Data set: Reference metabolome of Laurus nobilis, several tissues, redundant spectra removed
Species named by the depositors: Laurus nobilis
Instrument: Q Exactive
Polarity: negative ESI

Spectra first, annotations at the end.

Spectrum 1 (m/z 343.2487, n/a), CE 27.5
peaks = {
    343.2487: (999, "precursor"),
    171.1026: (399, "C9H15O3- (C10H20O2 lost)"),
    225.1494: (99, "C13H21O3- (C6H14O2 lost)"),
    193.1232: 67,
    121.1024: (62, "C9H13-"),
    99.0816: (36, "C6H11O-"),
    243.1600: (36, "C13H23O4- (C6H12O lost)"),
    293.2123: (34, "C18H29O3- (CH6O2 lost)"),
    151.0401: (30, "C8H7O3- (C11H28O2 lost)"),
    172.1058: 25,
    289.1792: 24,
    59.0138: (23, "C2H3O2-"),
    136.0168: 23,
    139.1127: (20, "C9H15O-"),
    125.0972: (18, "C8H13O-"),
    148.0531: 17,
    137.0972: (16, "C9H13O-"),
    127.1128: 14,
    163.0765: 14,
    211.1348: 12
}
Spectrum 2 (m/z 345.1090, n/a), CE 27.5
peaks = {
    345.1090: (999, "precursor"),
    132.0455: (402, "C8H6NO-"),
    257.1295: (258, "C15H17N2O2- (C2O4 lost)"),
    165.0431: (245, "C8H7NO3-•"),
    301.1190: 210,
    133.0535: (202, "C8H7NO-•"),
    59.0137: (112, "C2H3O2-"),
    283.1081: 90,
    215.1188: (84, "C13H15N2O- (C4H2O5 lost)"),
    214.1237: (76, "C14H16NO- (C3HNO5 lost)"),
    134.0614: (71, "C8H8NO-"),
    124.0768: (67, "C7H10NO-"),
    229.0974: 54,
    209.0325: (52, "C9H7NO5-•"),
    106.0663: (51, "C7H8N-"),
    241.0979: (49, "C14H13N2O2- (C3H4O4 lost)"),
    186.0923: (48, "C12H12NO- (C5H5NO5 lost)"),
    177.0430: (41, "C9H7NO3-•"),
    95.0377: 39,
    122.0612: (35, "C7H8NO-"),
    258.1315: 29,
    243.1231: 28,
    213.0671: (27, "C12H9N2O2- (C5H8O4 lost)"),
    178.0506: (26, "C9H8NO3- (C8H9NO3 lost)"),
    285.1343: 26,
    327.0981: 26,
    150.0557: (20, "C8H8NO2- (C9H9NO4 lost)"),
    285.1703: 20
}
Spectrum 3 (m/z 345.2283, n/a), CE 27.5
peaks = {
    345.2281: (999, "precursor"),
    327.2177: (155, "C18H31O5- (H2O lost)"),
    309.2073: (137, "C18H29O4- (2 H2O lost)"),
    247.2067: (115, "C17H27O- (CH6O5 lost)"),
    265.2173: (73, "C17H29O2- (CH4O4 lost)"),
    291.1973: (52, "C18H27O3- (3 H2O lost)"),
    125.0974: (23, "C8H13O-"),
    171.1028: (23, "C9H15O3- (C9H18O3 lost)"),
    328.2207: 20,
    139.1132: (18, "C9H15O-"),
    127.1129: (17, "C8H15O-"),
    283.2269: 17,
    57.0344: (15, "C3H5O-"),
    111.0816: (14, "C7H11O-"),
    310.2116: 14,
    301.1818: 12,
    59.0137: (11, "C2H3O2-"),
    248.2099: 11,
    266.2204: 11,
    155.1077: (10, "C9H15O2- (C9H18O4 lost)"),
    71.0501: (8, "C4H7O-"),
    97.0657: (8, "C6H9O-"),
    201.1127: (8, "C10H17O4- (C8H16O2 lost)"),
    301.2378: 8,
    83.0502: (7, "C5H7O-"),
    257.1915: 7,
    263.2012: 7,
    177.1645: 6
}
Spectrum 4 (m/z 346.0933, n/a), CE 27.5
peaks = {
    146.0613: (999, "C9H8NO-"),
    346.0931: (596, "precursor"),
    202.0511: (543, "C11H8NO3- (C6H8O4 lost)"),
    156.0457: (320, "C10H6NO- (C7H10O6 lost)"),
    186.0563: (54, "C11H8NO2- (C6H8O5 lost)"),
    147.0648: 53,
    130.0662: (48, "C9H8N-"),
    158.0612: (47, "C10H8NO- (C7H8O6 lost)"),
    128.0507: (46, "C9H6N-"),
    203.0548: 44,
    59.0139: (43, "C2H3O2-"),
    71.0139: (43, "C3H3O2-"),
    226.0512: (42, "C13H8NO3- (C4H8O4 lost)"),
    116.0509: (40, "C8H6N-"),
    174.0562: 39,
    172.0402: 37,
    170.0606: 33,
    198.0561: 32
}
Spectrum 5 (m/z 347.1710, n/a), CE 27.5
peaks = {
    71.0138: (999, "C3H3O2-"),
    59.0138: (793, "C2H3O2-"),
    101.0245: (703, "C4H5O3-"),
    161.0455: (503, "C6H9O5- (C10H18O3 lost)"),
    89.0244: (466, "C3H5O3-"),
    85.0295: (406, "C4H5O2-"),
    113.0245: (368, "C5H5O3-"),
    73.0295: (284, "C3H5O2-"),
    347.1708: (210, "precursor"),
    119.0350: (188, "C4H7O4-"),
    83.0139: (126, "C4H3O2-"),
    99.0087: (93, "C4H3O3-"),
    130.0874: 77,
    87.0087: (75, "C3H3O3-"),
    95.0138: (74, "C5H3O2-"),
    143.0350: (70, "C6H7O4-"),
    159.0297: (65, "C6H7O5- (C10H20O3 lost)"),
    72.9932: (64, "C2HO3-"),
    57.0344: (61, "C3H5O-"),
    277.1294: (59, "C12H21O7- (C4H6O lost)"),
    235.0824: (49, "C9H15O7- (C7H12O lost)"),
    55.0187: (48, "C3H3O-"),
    97.0657: (47, "C6H9O-"),
    317.1050: 47,
    185.1177: 46,
    80.9652: 43,
    125.0244: (42, "C6H5O3-"),
    97.0293: 37
}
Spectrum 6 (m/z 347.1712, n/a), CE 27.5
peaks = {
    71.0138: (999, "C3H3O2-"),
    59.0138: (732, "C2H3O2-"),
    101.0245: (578, "C4H5O3-"),
    161.0456: (471, "C6H9O5- (C10H18O3 lost)"),
    89.0245: (469, "C3H5O3-"),
    113.0246: (393, "C5H5O3-"),
    85.0295: (345, "C4H5O2-"),
    119.0350: (207, "C4H7O4-"),
    73.0295: (191, "C3H5O2-"),
    347.1706: (156, "precursor"),
    83.0139: (87, "C4H3O2-"),
    99.0088: (82, "C4H3O3-"),
    95.0139: (70, "C5H3O2-"),
    159.0301: (65, "C6H7O5- (C10H20O3 lost)"),
    143.0349: (57, "C6H7O4-"),
    72.9931: (46, "C2HO3-"),
    57.0346: (44, "C3H5O-"),
    55.0188: (42, "C3H3O-"),
    58.0060: 34,
    87.0089: 33,
    179.0562: 33
}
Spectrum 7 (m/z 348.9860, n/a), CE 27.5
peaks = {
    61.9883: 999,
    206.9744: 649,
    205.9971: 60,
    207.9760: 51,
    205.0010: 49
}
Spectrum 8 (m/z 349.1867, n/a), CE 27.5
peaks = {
    59.0138: (999, "C2H3O2-"),
    71.0138: (800, "C3H3O2-"),
    89.0245: (747, "C3H5O3-"),
    101.0245: (529, "C4H5O3-"),
    113.0246: (326, "C5H5O3-"),
    119.0351: (298, "C4H7O4-"),
    61.9883: 223,
    85.0296: (203, "C4H5O2-"),
    161.0455: (191, "C6H9O5- (C10H20O3 lost)"),
    349.1854: (156, "precursor"),
    187.1337: (117, "C10H19O3- (C6H10O5 lost)"),
    179.0558: (94, "C6H11O6- (C10H18O2 lost)"),
    73.0295: (82, "C3H5O2-"),
    143.0351: (78, "C6H7O4-"),
    83.0139: (69, "C4H3O2-"),
    72.9931: (64, "C2HO3-"),
    134.0362: 64,
    95.0141: (63, "C5H3O2-"),
    87.0086: (40, "C3H3O3-"),
    305.1244: 37,
    57.0344: (35, "C3H5O-"),
    58.0059: 32
}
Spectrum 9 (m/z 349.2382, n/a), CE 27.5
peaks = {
    75.0088: (999, "C2H3O3-"),
    319.2278: (412, "C20H31O3- (CH2O lost)"),
    349.2378: (318, "precursor"),
    331.2274: 215,
    71.0138: (214, "C3H3O2-"),
    277.2173: (184, "C18H29O2- (C3H4O2 lost)"),
    273.2229: (105, "C19H29O- (C2H4O3 lost)"),
    59.0138: (103, "C2H3O2-"),
    73.0295: (85, "C3H5O2-"),
    303.2326: 76,
    291.2323: 71,
    320.2306: 66,
    301.2170: 55,
    83.0502: (47, "C5H7O-"),
    257.1911: (45, "C18H25O- (C3H8O3 lost)"),
    289.2166: 44,
    332.2298: 43,
    287.2376: 37,
    57.0344: 33
}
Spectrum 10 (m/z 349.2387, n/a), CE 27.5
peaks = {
    75.0088: (999, "C2H3O3-"),
    319.2280: (313, "C20H31O3- (CH2O lost)"),
    349.2384: (242, "precursor"),
    71.0138: (211, "C3H3O2-"),
    331.2277: (193, "C21H31O3- (H2O lost)"),
    277.2173: (175, "C18H29O2- (C3H4O2 lost)"),
    59.0138: (88, "C2H3O2-"),
    73.0296: (87, "C3H5O2-"),
    303.2331: (74, "C20H31O2- (CH2O2 lost)"),
    291.2331: (60, "C19H31O2- (C2H2O2 lost)"),
    320.2326: 57,
    80.9168: 42,
    289.2173: 35,
    72.9931: 34,
    332.2299: 32,
    305.2119: 31
}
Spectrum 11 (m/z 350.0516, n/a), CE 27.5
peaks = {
    61.9883: 999,
    59.0139: (414, "C2H3O2-"),
    71.0139: (263, "C3H3O2-"),
    89.0245: (217, "C3H5O3-"),
    101.0244: (158, "C4H5O3-"),
    113.0247: (86, "C5H5O3-"),
    307.1298: 86,
    119.0352: 77,
    85.0297: (55, "C4H5O2-"),
    72.0173: 52,
    114.0276: 41,
    102.0280: 36,
    90.0278: 35,
    161.0458: 35,
    164.0722: 35
}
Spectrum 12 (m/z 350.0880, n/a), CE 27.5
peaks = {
    144.0456: (999, "C9H6NO-"),
    145.0491: 61
}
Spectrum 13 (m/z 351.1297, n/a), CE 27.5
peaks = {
    59.0138: (999, "C2H3O2-"),
    71.0138: (183, "C3H3O2-"),
    89.0244: (165, "C3H5O3-"),
    101.0244: (107, "C4H5O3-"),
    113.0244: (75, "C5H5O3-"),
    129.0559: (66, "C6H9O3-"),
    291.1085: (64, "C12H19O8- (C2H4O2 lost)"),
    119.0351: (52, "C4H7O4-"),
    161.0455: (52, "C6H9O5- (C8H14O5 lost)"),
    179.0558: (52, "C6H11O6- (C8H12O4 lost)"),
    85.0296: (43, "C4H5O2-"),
    73.0294: (40, "C3H5O2-"),
    144.0454: 39,
    351.1277: (38, "precursor"),
    145.0489: 37,
    190.0505: 31
}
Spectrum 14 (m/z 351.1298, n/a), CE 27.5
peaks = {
    59.0138: (999, "C2H3O2-"),
    57.0345: (412, "C3H5O-"),
    99.0452: (283, "C5H7O2-"),
    207.0873: (169, "C8H15O6- (C6H8O4 lost)"),
    101.0246: (160, "C4H5O3-"),
    71.0139: (110, "C3H3O2-"),
    125.0245: (80, "C6H5O3-"),
    85.0296: (59, "C4H5O2-"),
    161.0457: (56, "C6H9O5- (C8H14O5 lost)"),
    291.1452: 45,
    73.0294: 36,
    89.0245: 36,
    113.0244: 34,
    307.1302: 31
}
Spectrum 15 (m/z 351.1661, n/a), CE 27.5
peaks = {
    59.0138: (999, "C2H3O2-"),
    61.9884: 106,
    351.1663: (83, "precursor"),
    71.0140: (70, "C3H3O2-"),
    89.0244: (57, "C3H5O3-"),
    307.1291: 49,
    101.0241: (44, "C4H5O3-"),
    119.0354: 31
}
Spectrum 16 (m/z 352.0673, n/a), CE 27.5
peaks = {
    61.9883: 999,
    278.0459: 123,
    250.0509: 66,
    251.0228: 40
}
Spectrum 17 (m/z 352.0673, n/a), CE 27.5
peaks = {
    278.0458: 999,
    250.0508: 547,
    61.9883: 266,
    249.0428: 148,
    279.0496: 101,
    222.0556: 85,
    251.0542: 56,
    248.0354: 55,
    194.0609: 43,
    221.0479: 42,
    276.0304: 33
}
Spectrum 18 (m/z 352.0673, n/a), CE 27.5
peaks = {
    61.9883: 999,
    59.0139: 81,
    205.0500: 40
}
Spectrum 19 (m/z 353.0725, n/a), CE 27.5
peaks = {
    111.0089: (999, "C5H3O3-"),
    173.0092: (103, "C6H5O6- (C6H12O6 lost)"),
    87.0088: (96, "C3H3O3-"),
    59.0138: (46, "C2H3O2-"),
    112.0122: 36,
    191.0562: 35
}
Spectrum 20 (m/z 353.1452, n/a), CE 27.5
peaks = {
    221.1029: (999, "C9H17O6- (C5H8O4 lost)"),
    71.0138: (312, "C3H3O2-"),
    101.0245: (299, "C4H5O3-"),
    59.0138: (231, "C2H3O2-"),
    85.0295: (161, "C4H5O2-"),
    161.0455: (143, "C6H9O5- (C8H16O5 lost)"),
    113.0245: (123, "C5H5O3-"),
    73.0295: (118, "C3H5O2-"),
    353.1451: (87, "precursor"),
    83.0139: (63, "C4H3O2-"),
    222.1064: 59,
    99.0089: (51, "C4H3O3-"),
    89.0245: (50, "C3H5O3-"),
    57.0345: 31
}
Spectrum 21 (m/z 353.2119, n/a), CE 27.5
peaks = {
    353.2116: (999, "precursor"),
    163.1129: (947, "C11H15O- (C12H14O2 lost)"),
    177.0921: (735, "C11H13O2- (C12H16O lost)"),
    96.9601: 71,
    164.1162: 67,
    178.0955: 57
}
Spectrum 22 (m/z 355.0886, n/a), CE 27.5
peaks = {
    113.0245: (999, "C5H5O3-"),
    355.0882: (823, "precursor"),
    85.0295: (778, "C4H5O2-"),
    265.0564: (775, "C9H13O9- (C3H6O3 lost)"),
    71.0138: (675, "C3H3O2-"),
    175.0247: (486, "C6H7O6- (C6H12O6 lost)"),
    59.0138: (470, "C2H3O2-"),
    73.0295: (429, "C3H5O2-"),
    72.9931: (377, "C2HO3-"),
    131.0350: (355, "C5H7O4-"),
    87.0087: (353, "C3H3O3-"),
    101.0245: (347, "C4H5O3-"),
    89.0244: (219, "C3H5O3-"),
    99.0088: (172, "C4H3O3-"),
    95.0138: (165, "C5H3O2-"),
    161.0456: (157, "C6H9O5- (C6H10O7 lost)"),
    75.0087: (149, "C2H3O3-"),
    129.0196: (120, "C5H5O4-"),
    157.0146: (120, "C6H5O5- (C6H14O7 lost)"),
    179.0560: (109, "C6H11O6- (C6H8O6 lost)"),
    119.0347: (84, "C4H7O4-"),
    83.0139: (79, "C4H3O2-"),
    115.0036: (79, "C4H3O4-"),
    57.0345: (70, "C3H5O-"),
    103.0038: (68, "C3H3O4-"),
    221.0666: (57, "C8H13O7- (C4H6O5 lost)"),
    207.0175: 52,
    193.0353: (46, "C6H9O7- (C6H10O5 lost)")
}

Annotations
1 (343.2487): Ion C19H35O5-, likely [M-H]- of C19H36O5; structure open. Class: Fatty Acyls.
Possible structures for C19H36O5 [M-H]- (probability): 9,13-dihydroxy-12-methoxyoctadec-10-enoic acid, CCCCCC(O)C(C=CC(O)CCCCCCCC(=O)O)OC: 30%; 9,13-dihydroxy-10-methoxyoctadec-11-enoic acid, CCCCCC(O)C=CC(OC)C(O)CCCCCCCC(=O)O: 5%; 12,13-dihydroxy-11-methoxy-9-octadecenoic acid, CCCCCC(O)C(O)C(C=CCCCCCCCC(=O)O)OC: 4%; not listed: 61%
2 (345.1090): Ion C17H17N2O6-, likely [M-H]- of C17H18N2O6; structure open.
3 (345.2283): Ion C18H33O6-, likely [M-H]- of C18H34O6; structure open. Class: Fatty Acyls.
Possible structures for C18H34O6 [M-H]- (probability): Phloionic acid, O=C(O)CCCCCCCC(O)C(O)CCCCCCCC(=O)O: 30%; O=C(O)CCCCCCCCC(O)C(O)CCCCCCC(=O)O (in silico): 3%; not listed: 67%
4 (346.0933): Ion C17H16NO7-, likely [M-H]- of C17H17NO7; structure open. (p = 0.84)
5 (347.1710): Ion C16H27O8-, likely [M-H]- of C16H28O8; structure open.
6 (347.1712): Ion C16H27O8-, likely [M-H]- of C16H28O8; structure open.
7 (348.9860): Unknown.
8 (349.1867): Level 3: related to the [M-H]- ion of 2-(6-hydroxy-2,6-dimethylocta-2,7-dienoxy)-6-(hydroxymethyl)oxane-3,4,5-triol, C=CC(C)(O)CCC=C(C)COC1OC(CO)C(O)C(O)C1O, with +H2O (+18.0106 Da). 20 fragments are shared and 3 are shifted. That gives C16H29O8-. Most simply water added: a hydrated form, or a less dehydrated ion of the same compound, position undetermined.
9 (349.2382): The ion is C21H33O4-.
10 (349.2387): The ion is C21H33O4-. (p = 1.00)
11 (350.0516): Level 4: C15H12NO9-.
12 (350.0880): Ion C16H16NO8-, likely [M-H]- of C16H17NO8; structure open. (p = 0.94).
Possible structures for C16H17NO8 [M-H]- (probability): O=C(O)c1cc(OC2OC(CO)C(O)C(O)C2O)nc2ccccc12 (in silico): 7%; O=C(O)c1nc2ccccc2cc1OC1OC(CO)C(O)C(O)C1O (in silico): 6%; not listed: 87%
13 (351.1297): Ion C14H23O10-, likely [M-H]- of C14H24O10; structure open. (p = 0.92)
14 (351.1298): Ion C14H23O10-, likely [M-H]- of C14H24O10; structure open.
Possible structures for C14H24O10 [M-H]- (probability): CCOC1OC(COC(=O)CC(C)(O)CC(=O)O)C(O)C(O)C1O: 26%; CCOC1OC(CO)C(OC(=O)CC(C)(O)CC(=O)O)C(O)C1O: 5%; not listed: 69%
15 (351.1661): Best ion formula, uncertain: C15H27O9-. (p = 0.78)
16 (352.0673): Not annotated.
17 (352.0673): No confident match or formula.
18 (352.0673): Not annotated.
19 (353.0725): Ion C12H17O12-, likely [M-H]- of C12H18O12; structure open.
20 (353.1452): Ion C14H25O10-, likely [M-H]- of C14H26O10; structure open. Class: Organooxygen compounds.
Possible structures for C14H26O10 [M-H]- (probability): CCCOC1OC(CO)C(O)C(O)C1OC1OCC(O)C(O)C1O: 47%; CC(C)OC1OC(COC2OCC(O)(CO)C2O)C(O)C(O)C1O: 15%; not listed: 38%
21 (353.2119): Ion C23H29O3-, likely [M-H]- of C23H30O3; structure open. Class: Benzene and substituted derivatives.
Possible structures for C23H30O3 [M-H]- (probability): Cc1cc(Cc2cc(C)cc(C(C)(C)C=O)c2O)c(O)c(C(C)(C)C)c1 (in silico): 10%; Cc1cc(C(C)(C)C)cc(Cc2cc(C(C)(C)C)cc(C=O)c2O)c1O: 9%; Cc1cc(Cc2cc(C=O)cc(C(C)(C)C)c2O)c(O)c(C(C)(C)C)c1 (in silico): 4%; bis(3-tert-butyl-2-hydroxy-5-methylphenyl)methanone, Cc1cc(C(=O)c2cc(C)cc(C(C)(C)C)c2O)c(O)c(C(C)(C)C)c1: 3%; not listed: 74%
22 (355.0886): Ion C12H19O12-, likely [M-H]- of C12H20O12; structure open. (p = 0.95)
